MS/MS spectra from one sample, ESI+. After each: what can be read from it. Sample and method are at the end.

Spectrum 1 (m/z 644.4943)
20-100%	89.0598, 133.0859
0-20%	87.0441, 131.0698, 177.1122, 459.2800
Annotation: Ion C32H70NO11+, likely [M+NH4]+ of C32H66O11; structure open. Estimated probability 0.90. tR 6.9 min.
Ranked candidates for C32H66O11 [M+NH4]+: CCCCCCCCCCCCOCCOCCOCCOCCOCCOCCOCCOCCOCCOCCO (0.37); CC(C)CC(C)CC(CC(C)C)OCCOCCOCCOCCOCCOCCOCCOCCOCCOCCO (0.06); CCCCCCCCCCC(C)OCCOCCOCCOCCOCCOCCOCCOCCOCCOCCO (in silico) (0.04); not listed (0.53)
Peak assignments: 459.2800 C20H43O11+ (loss of C12H27N); 177.1122 C8H17O4+; 133.0859 C6H13O3+; 89.0598 C4H9O2+; 87.0441 C4H7O2+

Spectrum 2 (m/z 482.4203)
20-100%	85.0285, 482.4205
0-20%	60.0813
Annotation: Composition C29H56NO4+; not identified further. Class: Fatty Acyls. Estimated probability 1.00. tR 8.3 min.
Peak assignments: 482.4205 precursor; 85.0285 C4H5O2+; 60.0813 C3H10N+

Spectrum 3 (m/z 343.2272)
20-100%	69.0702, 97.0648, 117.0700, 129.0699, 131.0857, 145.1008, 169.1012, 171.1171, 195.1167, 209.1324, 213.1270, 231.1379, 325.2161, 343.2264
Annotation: Composition C22H31O3+; not identified further. Estimated probability 1.00. tR 5.7 min.
Ranked candidates for C22H32O4 [M+H-H2O]+: Iloprost, CC#CCC(C)C(O)C=CC1C(O)CC2CC(=CCCCC(=O)O)CC21 (0.08); not listed (0.92)
Peak assignments: 343.2264 precursor; 325.2161 C22H29O2+ (loss of H2O); 231.1379 C15H19O2+ (loss of C7H12O); 213.1270 C15H17O+ (loss of C7H14O2); 209.1324 C16H17+ (loss of C6H14O3); 195.1167 C15H15+ (loss of C7H16O3); 171.1171 C13H15+ (loss of C9H16O3); 169.1012 C13H13+ (loss of C9H18O3); 145.1008 C11H13+ (loss of C11H18O3); 131.0857 C10H11+; 129.0699 C10H9+; 117.0700 C9H9+; 97.0648 C6H9O+; 69.0702 C5H9+

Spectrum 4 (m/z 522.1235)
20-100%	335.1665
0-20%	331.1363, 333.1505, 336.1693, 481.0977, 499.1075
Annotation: No annotation. tR 7.9 min.

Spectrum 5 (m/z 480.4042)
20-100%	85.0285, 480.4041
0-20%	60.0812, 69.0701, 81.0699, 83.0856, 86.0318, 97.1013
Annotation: Composition C29H54NO4+; not identified further. Class: Fatty Acyls. Estimated probability 0.98. tR 7.8 min.
Peak assignments: 480.4041 precursor; 97.1013 C7H13+; 85.0285 C4H5O2+; 83.0856 C6H11+; 81.0699 C6H9+; 69.0701 C5H9+; 60.0812 C3H10N+

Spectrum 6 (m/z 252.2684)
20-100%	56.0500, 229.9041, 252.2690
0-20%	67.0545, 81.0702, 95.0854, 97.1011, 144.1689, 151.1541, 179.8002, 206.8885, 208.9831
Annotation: Composition C17H34N+; not identified further. Estimated probability 0.92. tR 5.9 min.
Ranked candidates for C17H33N [M+H]+: 1-ethyl-4-hexyl-2,3,4,6,7,8,9,9a-octahydro-1H-quinolizine, CCCCCCC1CCC(CC)C2CCCCN12 (0.06); 3-butyl-5-hexyl-2,3,5,6,7,8-hexahydro-1H-pyrrolizine, CCCCCCC1CCC2CCC(CCCC)N12 (0.05); 2-heptyl-5-hex-1-enylpyrrolidine, CCCCC=CC1CCC(CCCCCCC)N1 (in silico) (0.04); not listed (0.85)
Peak assignments: 252.2690 precursor; 97.1011 C7H13+ (loss of C10H21N); 95.0854 C7H11+ (loss of C10H23N); 81.0702 C6H9+ (loss of C11H25N); 67.0545 C5H7+ (loss of C12H27N); 56.0500 C3H6N+ (loss of C14H28)

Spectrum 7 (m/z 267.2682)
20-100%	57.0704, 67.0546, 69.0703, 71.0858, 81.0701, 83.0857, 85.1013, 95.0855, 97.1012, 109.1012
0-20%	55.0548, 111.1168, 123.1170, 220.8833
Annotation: Composition C18H35O+; not identified further. Estimated probability 1.00. tR 6.9 min.
Peak assignments: 123.1170 C9H15+ (loss of C9H20O); 111.1168 C8H15+ (loss of C10H20O); 109.1012 C8H13+ (loss of C10H22O); 97.1012 C7H13+ (loss of C11H22O); 95.0855 C7H11+ (loss of C11H24O); 85.1013 C6H13+ (loss of C12H22O); 83.0857 C6H11+ (loss of C12H24O); 81.0701 C6H9+ (loss of C12H26O); 71.0858 C5H11+ (loss of C13H24O); 69.0703 C5H9+ (loss of C13H26O); 67.0546 C5H7+; 57.0704 C4H9+; 55.0548 C4H7+

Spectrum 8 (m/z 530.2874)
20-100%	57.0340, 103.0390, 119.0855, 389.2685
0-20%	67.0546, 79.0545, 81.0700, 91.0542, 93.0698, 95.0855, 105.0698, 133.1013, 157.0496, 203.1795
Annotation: Composition C26H45NO8P+; not identified further. Class: Glycerophospholipids. Estimated probability 0.92. tR 6.2 min.
Peak assignments: 389.2685 C24H37O4+ (loss of C2H8NO4P); 203.1795 C15H23+; 157.0496 C7H9O4+; 133.1013 C10H13+; 119.0855 C9H11+; 105.0698 C8H9+; 103.0390 C4H7O3+; 95.0855 C7H11+; 93.0698 C7H9+; 91.0542 C7H7+; 81.0700 C6H9+; 79.0545 C6H7+; 67.0546 C5H7+; 57.0340 C3H5O+

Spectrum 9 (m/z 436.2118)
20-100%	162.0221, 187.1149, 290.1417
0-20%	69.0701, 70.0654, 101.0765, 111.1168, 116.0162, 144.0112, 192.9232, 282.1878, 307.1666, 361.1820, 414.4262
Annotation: Ion C18H34N3O7S+, likely [M+H]+ of C18H33N3O7S; structure open. Class: Carboxylic acids and derivatives. Estimated probability 0.97. tR 3.2 min.
Ranked candidates for C18H33N3O7S [M+H]+: NC(CCC(=O)NC(CSCCCCCCCCO)C(=O)NCC(=O)O)C(=O)O (in silico) (0.09); CCCCCC(CCO)SCC(NC(=O)CCC(N)C(=O)O)C(=O)NCC(=O)O (in silico) (0.06); not listed (0.85)
Peak assignments: 307.1666 C16H23N2O4+ (loss of C2H11NO3S); 290.1417 C13H24NO4S+ (loss of C5H10N2O3); 187.1149 C10H19OS+; 162.0221 C5H8NO3S+; 144.0112 C5H6NO2S+; 116.0162 C4H6NOS+; 111.1168 C8H15+; 70.0654 C4H8N+; 69.0701 C5H9+

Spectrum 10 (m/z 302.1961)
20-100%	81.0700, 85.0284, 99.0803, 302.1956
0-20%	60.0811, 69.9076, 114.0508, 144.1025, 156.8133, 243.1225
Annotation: Composition C15H28NO5+; not identified further. Estimated probability 1.00. tR 2.5 min.
Peak assignments: 302.1956 precursor; 243.1225 C12H19O5+ (loss of C3H9N); 144.1025 C7H14NO2+ (loss of C8H14O3); 99.0803 C6H11O+; 85.0284 C4H5O2+; 81.0700 C6H9+; 60.0811 C3H10N+

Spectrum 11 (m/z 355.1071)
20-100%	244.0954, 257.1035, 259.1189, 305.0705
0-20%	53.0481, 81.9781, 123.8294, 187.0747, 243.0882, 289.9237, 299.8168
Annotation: Ion C14H19N4O5S+, likely [M+H]+ of C14H18N4O5S; structure open. Estimated probability 0.93. tR 4.1 min.
Peak assignments: 305.0705 C13H13N4O3S+ (loss of CH6O2); 259.1189 C13H15N4O2+ (loss of CH4O3S); 257.1035 C13H13N4O2+ (loss of CH6O3S); 244.0954 C12H12N4O2+•; 243.0882 C12H11N4O2+ (loss of C2H8O3S); 187.0747 C12H11O2+ (loss of C2H8N4O3S)

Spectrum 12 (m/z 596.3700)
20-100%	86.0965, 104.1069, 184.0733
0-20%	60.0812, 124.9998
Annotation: Lipid: LPC 24:6 (C32H54NO7P, [M+H]+). tR 6.4 min.
Peak assignments: 184.0733 C5H15NO4P+; 124.9998 C2H6O4P+; 104.1069 C5H14NO+; 86.0965 C5H12N+; 60.0812 C3H10N+

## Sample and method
Organism: Mus musculus
MS platform: Q Exactive
Study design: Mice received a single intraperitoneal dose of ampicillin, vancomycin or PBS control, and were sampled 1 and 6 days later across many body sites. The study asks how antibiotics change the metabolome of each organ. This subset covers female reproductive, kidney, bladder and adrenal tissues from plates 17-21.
Material: uterus
Method: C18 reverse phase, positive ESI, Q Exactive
Extract: methanol-water (1:1)
Sex: female
Title: ABX 3D Mouse Plates 17-21
